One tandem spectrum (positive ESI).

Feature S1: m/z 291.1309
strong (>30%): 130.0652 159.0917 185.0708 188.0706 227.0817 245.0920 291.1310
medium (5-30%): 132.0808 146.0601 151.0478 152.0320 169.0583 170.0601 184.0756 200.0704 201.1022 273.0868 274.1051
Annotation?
Composition C13H20N2NaO4+; not identified further. Class: Carboxylic acids and derivatives. This ion alone may not settle the call. Observed at 2.8 min.
Assigned peaks: m/z 130.0652 C9H8N+; m/z 132.0808 C9H10N+; m/z 146.0601 C9H8NO+; m/z 151.0478 C5H8N2NaO2+; m/z 152.0320 C5H7NNaO3+; m/z 159.0917 C10H11N2+; m/z 169.0583 C5H10N2NaO3+; m/z 170.0601 C11H8NO+; m/z 184.0756 C12H10NO+; m/z 185.0708 C11H9N2O+; m/z 188.0706 C11H10NO2+; m/z 200.0704 C12H10NO2+; m/z 201.1022 C12H13N2O+; m/z 274.1051 C13H17NNaO4+; m/z 291.1310 C13H20N2NaO4+ (precursor)

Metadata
Source: Homo sapiens
Instrument: Q Exactive
Run details: method: C18 RP-UHPLC, positive mode, Q Exactive; clinical group: type 1 diabetes, overweight; material: urine
Project: IIN - Seed Urine Data
Tags: Urine, Diabetes, Human
